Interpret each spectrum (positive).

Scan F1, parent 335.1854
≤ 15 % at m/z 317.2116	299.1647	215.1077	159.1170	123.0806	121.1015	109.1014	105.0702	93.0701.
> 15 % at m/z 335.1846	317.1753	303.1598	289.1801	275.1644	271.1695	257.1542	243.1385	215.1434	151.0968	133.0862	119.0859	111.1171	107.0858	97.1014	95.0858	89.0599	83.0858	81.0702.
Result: The ion is C19H27O5+. Confidence 0.98. Eluted at 8.8 min.
Fragment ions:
- m/z 335.1846 precursor
- m/z 317.1753 C19H25O4+ loss of H2O
- m/z 303.1598 C18H23O4+ loss of CH4O
- m/z 299.1647 C19H23O3+ loss of 2 H2O
- m/z 289.1801 C18H25O3+ loss of CH2O2
- m/z 275.1644 C17H23O3+ loss of C2H4O2
- m/z 271.1695 C18H23O2+ loss of CH2O2 + H2O
- m/z 257.1542 C17H21O2+ loss of C2H6O3
- m/z 243.1385 C16H19O2+ loss of C3H8O3
- m/z 215.1434 C15H19O+ loss of C4H8O4
- m/z 215.1077 C14H15O2+ loss of C5H12O3
- m/z 159.1170 C12H15+ loss of C7H12O5
- m/z 151.0968 C6H15O4+ loss of C13H12O
- m/z 123.0806 C8H11O+
- m/z 121.1015 C9H13+
- m/z 119.0859 C9H11+
- m/z 111.1171 C8H15+
- m/z 109.1014 C8H13+
- m/z 107.0858 C8H11+
- m/z 105.0702 C8H9+
- m/z 97.1014 C7H13+
- m/z 95.0858 C7H11+
- m/z 93.0701 C7H9+
- m/z 83.0858 C6H11+
- m/z 81.0702 C6H9+

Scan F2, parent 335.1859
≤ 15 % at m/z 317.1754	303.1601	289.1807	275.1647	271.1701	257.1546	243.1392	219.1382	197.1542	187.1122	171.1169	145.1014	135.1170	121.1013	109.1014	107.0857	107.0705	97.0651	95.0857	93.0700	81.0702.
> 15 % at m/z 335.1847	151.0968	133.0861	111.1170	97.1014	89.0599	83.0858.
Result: The ion is C19H27O5+. Confidence 0.98. Eluted at 8.9 min.
Fragment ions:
- m/z 335.1847 precursor
- m/z 317.1754 C19H25O4+ loss of H2O
- m/z 303.1601 C18H23O4+ loss of CH4O
- m/z 289.1807 C18H25O3+ loss of CH2O2
- m/z 275.1647 C17H23O3+ loss of C2H4O2
- m/z 271.1701 C18H23O2+ loss of CH2O2 + H2O
- m/z 257.1546 C17H21O2+ loss of C2H6O3
- m/z 243.1392 C16H19O2+ loss of C3H8O3
- m/z 219.1382 C14H19O2+ loss of C5H8O3
- m/z 197.1542 C12H21O2+ loss of C7H6O3
- m/z 187.1122 C13H15O+ loss of C6H12O4
- m/z 171.1169 C13H15+ loss of C6H12O5
- m/z 151.0968 C6H15O4+ loss of C13H12O
- m/z 145.1014 C11H13+ loss of C8H14O5
- m/z 135.1170 C10H15+
- m/z 121.1013 C9H13+
- m/z 111.1170 C8H15+
- m/z 109.1014 C8H13+
- m/z 107.0857 C8H11+
- m/z 107.0705 C4H11O3+
- m/z 97.1014 C7H13+
- m/z 97.0651 C6H9O+
- m/z 95.0857 C7H11+
- m/z 93.0700 C7H9+
- m/z 83.0858 C6H11+
- m/z 81.0702 C6H9+

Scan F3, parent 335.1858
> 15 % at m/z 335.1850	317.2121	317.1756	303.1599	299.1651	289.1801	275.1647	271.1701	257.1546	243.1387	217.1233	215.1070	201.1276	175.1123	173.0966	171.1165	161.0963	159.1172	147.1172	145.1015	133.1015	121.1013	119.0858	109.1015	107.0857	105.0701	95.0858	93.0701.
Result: The ion is C19H27O5+. Confidence 1.00. Eluted at 9.0 min.
Fragment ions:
- m/z 335.1850 precursor
- m/z 317.1756 C19H25O4+ loss of H2O
- m/z 303.1599 C18H23O4+ loss of CH4O
- m/z 299.1651 C19H23O3+ loss of 2 H2O
- m/z 289.1801 C18H25O3+ loss of CH2O2
- m/z 275.1647 C17H23O3+ loss of C2H4O2
- m/z 271.1701 C18H23O2+ loss of CH2O2 + H2O
- m/z 257.1546 C17H21O2+ loss of C2H6O3
- m/z 243.1387 C16H19O2+ loss of C3H8O3
- m/z 217.1233 C14H17O2+ loss of C5H10O3
- m/z 215.1070 C14H15O2+ loss of C5H12O3
- m/z 201.1276 C14H17O+ loss of C5H10O4
- m/z 175.1123 C12H15O+ loss of C7H12O4
- m/z 173.0966 C12H13O+ loss of C7H14O4
- m/z 171.1165 C13H15+ loss of C6H12O5
- m/z 161.0963 C11H13O+ loss of C8H14O4
- m/z 159.1172 C12H15+ loss of C7H12O5
- m/z 147.1172 C11H15+ loss of C8H12O5
- m/z 145.1015 C11H13+ loss of C8H14O5
- m/z 133.1015 C10H13+
- m/z 121.1013 C9H13+
- m/z 119.0858 C9H11+
- m/z 109.1015 C8H13+
- m/z 107.0857 C8H11+
- m/z 105.0701 C8H9+
- m/z 95.0858 C7H11+
- m/z 93.0701 C7H9+

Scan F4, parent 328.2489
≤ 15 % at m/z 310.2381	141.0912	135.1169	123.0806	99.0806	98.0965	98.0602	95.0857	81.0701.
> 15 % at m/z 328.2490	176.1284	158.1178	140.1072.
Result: Level 3: C18H33NO4 | [M+H]+ | CC(C)CC1NC(=O)CCCCCCCC(C)OC(=O)CC1O or isomer. Eluted at 8.8 min.
Fragment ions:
- m/z 328.2490 precursor
- m/z 310.2381 C18H32NO3+ loss of H2O
- m/z 176.1284 C8H18NO3+ loss of C10H16O
- m/z 158.1178 C8H16NO2+ loss of C10H18O2
- m/z 140.1072 C8H14NO+ loss of C10H20O3
- m/z 135.1169 C10H15+ loss of C8H19NO4
- m/z 123.0806 C8H11O+

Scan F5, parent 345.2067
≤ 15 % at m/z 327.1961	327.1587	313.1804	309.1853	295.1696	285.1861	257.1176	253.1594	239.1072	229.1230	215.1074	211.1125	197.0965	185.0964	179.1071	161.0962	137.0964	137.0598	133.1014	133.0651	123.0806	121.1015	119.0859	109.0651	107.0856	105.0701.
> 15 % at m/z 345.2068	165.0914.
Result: The ion is C21H29O4+. Confidence 1.00. Eluted at 8.9 min.
Fragment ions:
- m/z 345.2068 precursor
- m/z 327.1961 C21H27O3+ loss of H2O
- m/z 313.1804 C20H25O3+ loss of CH4O
- m/z 309.1853 C21H25O2+ loss of 2 H2O
- m/z 295.1696 C20H23O2+ loss of CH6O2
- m/z 285.1861 C19H25O2+ loss of C2H4O2
- m/z 257.1176 C16H17O3+ loss of C5H12O
- m/z 253.1594 C18H21O+ loss of C3H8O3
- m/z 229.1230 C15H17O2+ loss of C6H12O2
- m/z 215.1074 C14H15O2+ loss of C7H14O2
- m/z 211.1125 C15H15O+ loss of C6H14O3
- m/z 197.0965 C14H13O+ loss of C7H16O3
- m/z 185.0964 C13H13O+ loss of C8H16O3
- m/z 179.1071 C11H15O2+ loss of C10H14O2
- m/z 165.0914 C10H13O2+ loss of C11H16O2
- m/z 161.0962 C11H13O+ loss of C10H16O3
- m/z 137.0964 C9H13O+
- m/z 137.0598 C8H9O2+
- m/z 133.1014 C10H13+
- m/z 133.0651 C9H9O+
- m/z 123.0806 C8H11O+
- m/z 121.1015 C9H13+
- m/z 119.0859 C9H11+
- m/z 109.0651 C7H9O+
- m/z 107.0856 C8H11+
- m/z 105.0701 C8H9+

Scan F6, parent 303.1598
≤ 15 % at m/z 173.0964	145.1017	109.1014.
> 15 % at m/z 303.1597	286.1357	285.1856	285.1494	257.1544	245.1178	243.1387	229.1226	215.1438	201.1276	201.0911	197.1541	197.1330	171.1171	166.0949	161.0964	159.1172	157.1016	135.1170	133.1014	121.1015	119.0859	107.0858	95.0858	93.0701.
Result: The ion is C18H23O4+. Possibly formed in the source. Confidence 1.00. Eluted at 8.9 min.
Fragment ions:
- m/z 303.1597 precursor
- m/z 285.1494 C18H21O3+ loss of H2O
- m/z 257.1544 C17H21O2+ loss of CH2O2
- m/z 245.1178 C15H17O3+ loss of C3H6O
- m/z 243.1387 C16H19O2+ loss of C2H4O2
- m/z 229.1226 C15H17O2+ loss of C3H6O2
- m/z 215.1438 C15H19O+ loss of C3H4O3
- m/z 201.1276 C14H17O+ loss of C4H6O3
- m/z 201.0911 C13H13O2+ loss of C5H10O2
- m/z 197.1330 C15H17+ loss of C3H6O4
- m/z 173.0964 C12H13O+ loss of C6H10O3
- m/z 171.1171 C13H15+ loss of C5H8O4
- m/z 161.0964 C11H13O+ loss of C7H10O3
- m/z 159.1172 C12H15+ loss of C6H8O4
- m/z 157.1016 C12H13+ loss of C6H10O4
- m/z 145.1017 C11H13+ loss of C7H10O4
- m/z 135.1170 C10H15+ loss of C8H8O4
- m/z 133.1014 C10H13+ loss of C8H10O4
- m/z 121.1015 C9H13+ loss of C9H10O4
- m/z 119.0859 C9H11+ loss of C9H12O4
- m/z 109.1014 C8H13+ loss of C10H10O4
- m/z 107.0858 C8H11+ loss of C10H12O4
- m/z 95.0858 C7H11+
- m/z 93.0701 C7H9+

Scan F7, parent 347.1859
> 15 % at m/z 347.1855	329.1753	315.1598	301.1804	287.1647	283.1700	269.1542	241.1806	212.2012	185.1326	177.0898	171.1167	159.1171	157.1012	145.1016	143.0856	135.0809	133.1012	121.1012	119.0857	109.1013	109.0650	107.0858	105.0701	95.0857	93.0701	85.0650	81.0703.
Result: The ion is C20H27O5+. Confidence 1.00. Eluted at 8.7 min.
Fragment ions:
- m/z 347.1855 precursor
- m/z 329.1753 C20H25O4+ loss of H2O
- m/z 315.1598 C19H23O4+ loss of CH4O
- m/z 301.1804 C19H25O3+ loss of CH2O2
- m/z 287.1647 C18H23O3+ loss of C2H4O2
- m/z 283.1700 C19H23O2+ loss of CH2O2 + H2O
- m/z 269.1542 C18H21O2+ loss of C2H6O3
- m/z 185.1326 C14H17+ loss of C6H10O5
- m/z 171.1167 C13H15+ loss of C7H12O5
- m/z 159.1171 C12H15+ loss of C8H12O5
- m/z 157.1012 C12H13+ loss of C8H14O5
- m/z 145.1016 C11H13+
- m/z 143.0856 C11H11+
- m/z 135.0809 C9H11O+
- m/z 133.1012 C10H13+
- m/z 121.1012 C9H13+
- m/z 119.0857 C9H11+
- m/z 109.1013 C8H13+
- m/z 109.0650 C7H9O+
- m/z 107.0858 C8H11+
- m/z 105.0701 C8H9+
- m/z 95.0857 C7H11+
- m/z 93.0701 C7H9+
- m/z 85.0650 C5H9O+
- m/z 81.0703 C6H9+

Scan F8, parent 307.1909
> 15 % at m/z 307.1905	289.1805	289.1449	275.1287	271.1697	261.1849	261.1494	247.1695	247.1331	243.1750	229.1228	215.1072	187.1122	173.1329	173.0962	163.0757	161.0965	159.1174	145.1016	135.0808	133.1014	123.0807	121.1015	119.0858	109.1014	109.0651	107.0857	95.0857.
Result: The ion is C18H27O4+. Confidence 1.00. Eluted at 8.8 min.
Fragment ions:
- m/z 307.1905 precursor
- m/z 289.1805 C18H25O3+ loss of H2O
- m/z 271.1697 C18H23O2+ loss of 2 H2O
- m/z 261.1849 C17H25O2+ loss of CH2O2
- m/z 261.1494 C16H21O3+ loss of C2H6O
- m/z 247.1695 C16H23O2+ loss of C2H4O2
- m/z 247.1331 C15H19O3+ loss of C3H8O
- m/z 243.1750 C17H23O+ loss of CH2O2 + H2O
- m/z 229.1228 C15H17O2+ loss of C3H10O2
- m/z 187.1122 C13H15O+ loss of C5H12O3
- m/z 173.1329 C13H17+ loss of C5H10O4
- m/z 173.0962 C12H13O+ loss of C6H14O3
- m/z 163.0757 C10H11O2+ loss of C8H16O2
- m/z 161.0965 C11H13O+ loss of C7H14O3
- m/z 159.1174 C12H15+ loss of C6H12O4
- m/z 145.1016 C11H13+ loss of C7H14O4
- m/z 135.0808 C9H11O+ loss of C9H16O3
- m/z 133.1014 C10H13+ loss of C8H14O4
- m/z 123.0807 C8H11O+ loss of C10H16O3
- m/z 121.1015 C9H13+ loss of C9H14O4
- m/z 119.0858 C9H11+ loss of C9H16O4
- m/z 109.1014 C8H13+ loss of C10H14O4
- m/z 109.0651 C7H9O+ loss of C11H18O3
- m/z 107.0857 C8H11+
- m/z 95.0857 C7H11+

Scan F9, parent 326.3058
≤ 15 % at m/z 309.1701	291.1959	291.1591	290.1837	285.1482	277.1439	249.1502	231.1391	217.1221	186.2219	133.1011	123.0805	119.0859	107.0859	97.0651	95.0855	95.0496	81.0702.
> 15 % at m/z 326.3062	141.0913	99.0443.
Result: The ion is C20H40NO2+. Confidence 1.00. Eluted at 8.8 min.
Fragment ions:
- m/z 326.3062 precursor
- m/z 186.2219 C12H28N+ loss of C8H12O2
- m/z 141.0913 C8H13O2+ loss of C12H27N
- m/z 123.0805 C8H11O+
- m/z 99.0443 C5H7O2+
- m/z 95.0855 C7H11+
- m/z 95.0496 C6H7O+

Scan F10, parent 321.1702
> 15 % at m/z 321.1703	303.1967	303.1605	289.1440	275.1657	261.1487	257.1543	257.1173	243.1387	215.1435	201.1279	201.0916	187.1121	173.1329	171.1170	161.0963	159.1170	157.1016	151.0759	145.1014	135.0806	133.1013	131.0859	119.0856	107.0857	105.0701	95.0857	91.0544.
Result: C18H25O5+; most likely C18H24O5 as [M+H]+. No structure assigned. Confidence 0.86. Eluted at 8.7 min.
Fragment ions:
- m/z 321.1703 precursor
- m/z 303.1605 C18H23O4+ loss of H2O
- m/z 289.1440 C17H21O4+ loss of CH4O
- m/z 275.1657 C17H23O3+ loss of CH2O2
- m/z 261.1487 C16H21O3+ loss of C2H4O2
- m/z 257.1543 C17H21O2+ loss of CH2O2 + H2O
- m/z 257.1173 C16H17O3+ loss of C2H8O2
- m/z 243.1387 C16H19O2+ loss of C2H6O3
- m/z 215.1435 C15H19O+ loss of C3H6O4
- m/z 201.1279 C14H17O+ loss of C4H8O4
- m/z 201.0916 C13H13O2+ loss of C5H12O3
- m/z 187.1121 C13H15O+ loss of C5H10O4
- m/z 173.1329 C13H17+ loss of C5H8O5
- m/z 171.1170 C13H15+ loss of C5H10O5
- m/z 161.0963 C11H13O+ loss of C7H12O4
- m/z 159.1170 C12H15+ loss of C6H10O5
- m/z 157.1016 C12H13+ loss of C6H12O5
- m/z 151.0759 C9H11O2+ loss of C9H14O3
- m/z 145.1014 C11H13+ loss of C7H12O5
- m/z 135.0806 C9H11O+ loss of C9H14O4
- m/z 133.1013 C10H13+ loss of C8H12O5
- m/z 131.0859 C10H11+ loss of C8H14O5
- m/z 119.0856 C9H11+
- m/z 107.0857 C8H11+
- m/z 105.0701 C8H9+
- m/z 95.0857 C7H11+
- m/z 91.0544 C7H7+

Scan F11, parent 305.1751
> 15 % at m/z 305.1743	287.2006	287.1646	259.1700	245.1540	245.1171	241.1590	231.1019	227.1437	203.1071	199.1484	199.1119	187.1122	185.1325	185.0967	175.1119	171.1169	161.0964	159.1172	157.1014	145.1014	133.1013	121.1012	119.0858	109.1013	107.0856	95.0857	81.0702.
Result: Level 3: related to the [M+H]+ ion of parthenolide, C=C1C(=O)OC2C1CCC(C)=CCCC1(C)OC21, with +C3H4O (+56.0262 Da). Likely C18H24O4, observed as [M+H]+. Treat the relationship as a lead only. Eluted at 8.7 min.
Fragment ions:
- m/z 305.1743 precursor
- m/z 287.1646 C18H23O3+ loss of H2O
- m/z 259.1700 C17H23O2+ loss of CH2O2
- m/z 245.1540 C16H21O2+ loss of C2H4O2
- m/z 245.1171 C15H17O3+ loss of C3H8O
- m/z 241.1590 C17H21O+ loss of CH2O2 + H2O
- m/z 231.1019 C14H15O3+ loss of C4H10O
- m/z 227.1437 C16H19O+ loss of C2H6O3
- m/z 203.1071 C13H15O2+ loss of C5H10O2
- m/z 199.1119 C14H15O+ loss of C4H10O3
- m/z 187.1122 C13H15O+ loss of C5H10O3
- m/z 185.1325 C14H17+ loss of C4H8O4
- m/z 185.0967 C13H13O+ loss of C5H12O3
- m/z 175.1119 C12H15O+ loss of C6H10O3
- m/z 171.1169 C13H15+ loss of C5H10O4
- m/z 161.0964 C11H13O+ loss of C7H12O3
- m/z 159.1172 C12H15+ loss of C6H10O4
- m/z 157.1014 C12H13+ loss of C6H12O4
- m/z 145.1014 C11H13+ loss of C7H12O4
- m/z 133.1013 C10H13+ loss of C8H12O4
- m/z 121.1012 C9H13+ loss of C9H12O4
- m/z 119.0858 C9H11+ loss of C9H14O4
- m/z 109.1013 C8H13+ loss of C10H12O4
- m/z 107.0856 C8H11+ loss of C10H14O4
- m/z 95.0857 C7H11+
- m/z 81.0702 C6H9+

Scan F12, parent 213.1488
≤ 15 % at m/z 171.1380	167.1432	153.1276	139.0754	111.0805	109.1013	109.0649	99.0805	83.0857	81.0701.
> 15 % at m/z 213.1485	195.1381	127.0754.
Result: The ion is C12H21O3+. Confidence 1.00. Eluted at 8.7 min.
Fragment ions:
- m/z 213.1485 precursor
- m/z 195.1381 C12H19O2+ loss of H2O
- m/z 171.1380 C10H19O2+ loss of C2H2O
- m/z 139.0754 C8H11O2+ loss of C4H10O
- m/z 127.0754 C7H11O2+ loss of C5H10O
- m/z 109.0649 C7H9O+ loss of C5H12O2
- m/z 83.0857 C6H11+ loss of C6H10O3

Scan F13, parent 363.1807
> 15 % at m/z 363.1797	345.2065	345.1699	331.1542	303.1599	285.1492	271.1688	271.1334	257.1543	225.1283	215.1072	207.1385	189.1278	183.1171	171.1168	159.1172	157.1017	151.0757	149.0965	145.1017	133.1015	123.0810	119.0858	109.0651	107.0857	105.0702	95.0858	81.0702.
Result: The ion is C20H27O6+. Confidence 1.00. Eluted at 8.8 min.
Fragment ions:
- m/z 363.1797 precursor
- m/z 345.1699 C20H25O5+ loss of H2O
- m/z 331.1542 C19H23O5+ loss of CH4O
- m/z 303.1599 C18H23O4+ loss of C2H4O2
- m/z 285.1492 C18H21O3+ loss of C2H6O3
- m/z 271.1688 C18H23O2+ loss of C2H4O4
- m/z 271.1334 C17H19O3+ loss of C3H8O3
- m/z 257.1543 C17H21O2+ loss of C3H6O4
- m/z 225.1283 C16H17O+ loss of C4H10O5
- m/z 215.1072 C14H15O2+ loss of C6H12O4
- m/z 207.1385 C13H19O2+ loss of C7H8O4
- m/z 189.1278 C13H17O+ loss of C7H10O5
- m/z 183.1171 C14H15+ loss of C6H12O6
- m/z 171.1168 C13H15+ loss of C7H12O6
- m/z 159.1172 C12H15+
- m/z 157.1017 C12H13+
- m/z 151.0757 C9H11O2+
- m/z 149.0965 C10H13O+
- m/z 145.1017 C11H13+
- m/z 133.1015 C10H13+
- m/z 123.0810 C8H11O+
- m/z 119.0858 C9H11+
- m/z 109.0651 C7H9O+
- m/z 107.0857 C8H11+
- m/z 105.0702 C8H9+
- m/z 95.0858 C7H11+
- m/z 81.0702 C6H9+

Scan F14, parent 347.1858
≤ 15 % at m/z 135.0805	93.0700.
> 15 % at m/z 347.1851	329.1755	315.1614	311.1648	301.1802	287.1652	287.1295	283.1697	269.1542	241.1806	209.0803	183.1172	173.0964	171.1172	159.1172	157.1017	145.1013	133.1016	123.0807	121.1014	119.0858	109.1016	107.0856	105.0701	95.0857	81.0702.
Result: The ion is C20H27O5+. Confidence 1.00. Eluted at 8.8 min.
Fragment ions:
- m/z 347.1851 precursor
- m/z 329.1755 C20H25O4+ loss of H2O
- m/z 311.1648 C20H23O3+ loss of 2 H2O
- m/z 301.1802 C19H25O3+ loss of CH2O2
- m/z 287.1652 C18H23O3+ loss of C2H4O2
- m/z 283.1697 C19H23O2+ loss of CH2O2 + H2O
- m/z 269.1542 C18H21O2+ loss of C2H6O3
- m/z 209.0803 C11H13O4+ loss of C9H14O
- m/z 183.1172 C14H15+ loss of C6H12O5
- m/z 173.0964 C12H13O+ loss of C8H14O4
- m/z 171.1172 C13H15+ loss of C7H12O5
- m/z 159.1172 C12H15+ loss of C8H12O5
- m/z 157.1017 C12H13+ loss of C8H14O5
- m/z 145.1013 C11H13+
- m/z 135.0805 C9H11O+
- m/z 133.1016 C10H13+
- m/z 123.0807 C8H11O+
- m/z 121.1014 C9H13+
- m/z 119.0858 C9H11+
- m/z 109.1016 C8H13+
- m/z 107.0856 C8H11+
- m/z 105.0701 C8H9+
- m/z 95.0857 C7H11+
- m/z 93.0700 C7H9+
- m/z 81.0702 C6H9+

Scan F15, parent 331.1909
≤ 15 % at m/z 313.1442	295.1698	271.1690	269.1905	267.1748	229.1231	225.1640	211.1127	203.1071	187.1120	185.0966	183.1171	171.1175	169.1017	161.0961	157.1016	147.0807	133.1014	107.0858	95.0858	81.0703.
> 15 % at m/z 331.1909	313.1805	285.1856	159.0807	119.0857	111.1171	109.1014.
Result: The ion is C20H27O4+. Confidence 1.00. Eluted at 9.0 min.
Fragment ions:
- m/z 331.1909 precursor
- m/z 313.1805 C20H25O3+ loss of H2O
- m/z 295.1698 C20H23O2+ loss of 2 H2O
- m/z 285.1856 C19H25O2+ loss of CH2O2
- m/z 271.1690 C18H23O2+ loss of C2H4O2
- m/z 269.1905 C19H25O+ loss of CH2O3
- m/z 267.1748 C19H23O+ loss of CH2O2 + H2O
- m/z 229.1231 C15H17O2+ loss of C5H10O2
- m/z 225.1640 C17H21+ loss of C3H6O4
- m/z 211.1127 C15H15O+ loss of C5H12O3
- m/z 203.1071 C13H15O2+ loss of C7H12O2
- m/z 187.1120 C13H15O+ loss of C7H12O3
- m/z 185.0966 C13H13O+ loss of C7H14O3
- m/z 183.1171 C14H15+ loss of C6H12O4
- m/z 171.1175 C13H15+ loss of C7H12O4
- m/z 169.1017 C13H13+ loss of C7H14O4
- m/z 161.0961 C11H13O+ loss of C9H14O3
- m/z 159.0807 C11H11O+ loss of C9H16O3
- m/z 157.1016 C12H13+ loss of C8H14O4
- m/z 147.0807 C10H11O+ loss of C10H16O3
- m/z 133.1014 C10H13+ loss of C10H14O4
- m/z 119.0857 C9H11+
- m/z 111.1171 C8H15+
- m/z 109.1014 C8H13+
- m/z 107.0858 C8H11+
- m/z 95.0858 C7H11+
- m/z 81.0703 C6H9+

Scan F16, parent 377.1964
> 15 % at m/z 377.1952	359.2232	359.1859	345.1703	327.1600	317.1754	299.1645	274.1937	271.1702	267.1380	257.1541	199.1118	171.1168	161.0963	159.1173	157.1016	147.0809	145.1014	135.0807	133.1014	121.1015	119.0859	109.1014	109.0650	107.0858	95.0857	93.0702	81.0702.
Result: The ion is C21H29O6+. Confidence 1.00. Eluted at 9.0 min.
Fragment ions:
- m/z 377.1952 precursor
- m/z 359.1859 C21H27O5+ loss of H2O
- m/z 345.1703 C20H25O5+ loss of CH4O
- m/z 327.1600 C20H23O4+ loss of CH6O2
- m/z 317.1754 C19H25O4+ loss of C2H4O2
- m/z 299.1645 C19H23O3+ loss of C2H6O3
- m/z 274.1937 C18H26O2+•
- m/z 271.1702 C18H23O2+ loss of C3H6O4
- m/z 267.1380 C18H19O2+ loss of C3H10O4
- m/z 257.1541 C17H21O2+ loss of C4H8O4
- m/z 199.1118 C14H15O+ loss of C7H14O5
- m/z 171.1168 C13H15+
- m/z 161.0963 C11H13O+
- m/z 159.1173 C12H15+
- m/z 157.1016 C12H13+
- m/z 147.0809 C10H11O+
- m/z 145.1014 C11H13+
- m/z 135.0807 C9H11O+
- m/z 133.1014 C10H13+
- m/z 121.1015 C9H13+
- m/z 119.0859 C9H11+
- m/z 109.1014 C8H13+
- m/z 109.0650 C7H9O+
- m/z 107.0858 C8H11+
- m/z 95.0857 C7H11+
- m/z 93.0702 C7H9+
- m/z 81.0702 C6H9+

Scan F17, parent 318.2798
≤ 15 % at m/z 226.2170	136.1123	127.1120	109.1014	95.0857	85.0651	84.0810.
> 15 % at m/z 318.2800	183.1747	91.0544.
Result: The ion is C21H36NO+. Confidence 1.00. Eluted at 9.1 min.
Fragment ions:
- m/z 318.2800 precursor
- m/z 226.2170 C14H28NO+ loss of C7H8
- m/z 183.1747 C12H23O+ loss of C9H13N
- m/z 136.1123 C9H14N+ loss of C12H22O
- m/z 127.1120 C8H15O+ loss of C13H21N
- m/z 109.1014 C8H13+
- m/z 91.0544 C7H7+
- m/z 84.0810 C5H10N+

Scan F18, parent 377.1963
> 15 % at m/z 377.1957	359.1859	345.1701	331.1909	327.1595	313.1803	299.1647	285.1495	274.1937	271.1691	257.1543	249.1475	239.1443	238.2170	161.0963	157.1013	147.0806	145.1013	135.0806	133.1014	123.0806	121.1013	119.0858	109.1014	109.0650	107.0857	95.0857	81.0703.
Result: The ion is C21H29O6+. Confidence 1.00. Eluted at 8.8 min.
Fragment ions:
- m/z 377.1957 precursor
- m/z 359.1859 C21H27O5+ loss of H2O
- m/z 345.1701 C20H25O5+ loss of CH4O
- m/z 331.1909 C20H27O4+ loss of CH2O2
- m/z 327.1595 C20H23O4+ loss of CH6O2
- m/z 313.1803 C20H25O3+ loss of CH2O2 + H2O
- m/z 299.1647 C19H23O3+ loss of C2H6O3
- m/z 285.1495 C18H21O3+ loss of C3H8O3
- m/z 274.1937 C18H26O2+•
- m/z 271.1691 C18H23O2+ loss of C3H6O4
- m/z 257.1543 C17H21O2+ loss of C4H8O4
- m/z 239.1443 C17H19O+ loss of C4H10O5
- m/z 161.0963 C11H13O+
- m/z 157.1013 C12H13+
- m/z 147.0806 C10H11O+
- m/z 145.1013 C11H13+
- m/z 135.0806 C9H11O+
- m/z 133.1014 C10H13+
- m/z 123.0806 C8H11O+
- m/z 121.1013 C9H13+
- m/z 119.0858 C9H11+
- m/z 109.1014 C8H13+
- m/z 109.0650 C7H9O+
- m/z 107.0857 C8H11+
- m/z 95.0857 C7H11+
- m/z 81.0703 C6H9+

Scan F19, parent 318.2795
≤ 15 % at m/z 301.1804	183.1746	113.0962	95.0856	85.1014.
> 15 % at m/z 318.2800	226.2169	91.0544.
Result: The ion is C21H36NO+. Confidence 1.00. Eluted at 8.8 min.
Fragment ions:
- m/z 318.2800 precursor
- m/z 226.2169 C14H28NO+ loss of C7H8
- m/z 183.1746 C12H23O+ loss of C9H13N
- m/z 113.0962 C7H13O+
- m/z 91.0544 C7H7+
- m/z 85.1014 C6H13+

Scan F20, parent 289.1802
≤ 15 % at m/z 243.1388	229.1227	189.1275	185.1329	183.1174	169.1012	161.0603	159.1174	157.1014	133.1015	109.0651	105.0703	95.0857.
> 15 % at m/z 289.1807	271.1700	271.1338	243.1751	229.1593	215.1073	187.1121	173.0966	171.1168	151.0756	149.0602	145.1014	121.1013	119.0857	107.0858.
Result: The ion is C18H25O3+. Confidence 1.00. Eluted at 8.8 min.
Fragment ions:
- m/z 289.1807 precursor
- m/z 271.1700 C18H23O2+ loss of H2O
- m/z 243.1751 C17H23O+ loss of CH2O2
- m/z 243.1388 C16H19O2+ loss of C2H6O
- m/z 229.1593 C16H21O+ loss of C2H4O2
- m/z 229.1227 C15H17O2+ loss of C3H8O
- m/z 215.1073 C14H15O2+ loss of C4H10O
- m/z 189.1275 C13H17O+ loss of C5H8O2
- m/z 187.1121 C13H15O+ loss of C5H10O2
- m/z 185.1329 C14H17+ loss of C4H8O3
- m/z 183.1174 C14H15+ loss of C4H10O3
- m/z 173.0966 C12H13O+ loss of C6H12O2
- m/z 171.1168 C13H15+ loss of C5H10O3
- m/z 169.1012 C13H13+ loss of C5H12O3
- m/z 161.0603 C10H9O2+ loss of C8H16O
- m/z 159.1174 C12H15+ loss of C6H10O3
- m/z 157.1014 C12H13+ loss of C6H12O3
- m/z 151.0756 C9H11O2+ loss of C9H14O
- m/z 149.0602 C9H9O2+ loss of C9H16O
- m/z 145.1014 C11H13+ loss of C7H12O3
- m/z 133.1015 C10H13+ loss of C8H12O3
- m/z 121.1013 C9H13+ loss of C9H12O3
- m/z 119.0857 C9H11+ loss of C9H14O3
- m/z 109.0651 C7H9O+ loss of C11H16O2
- m/z 107.0858 C8H11+ loss of C10H14O3
- m/z 105.0703 C8H9+ loss of C10H16O3
- m/z 95.0857 C7H11+ loss of C11H14O3

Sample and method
Source given for the study: environmental samples
Mass spectrometer: Q Exactive
Material: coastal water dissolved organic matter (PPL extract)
Study: IB Spray-Bio-DOM 2019 - Non-targted Metabolomics from Seaspray-Aerosol and River and Ocean DOM
Tags: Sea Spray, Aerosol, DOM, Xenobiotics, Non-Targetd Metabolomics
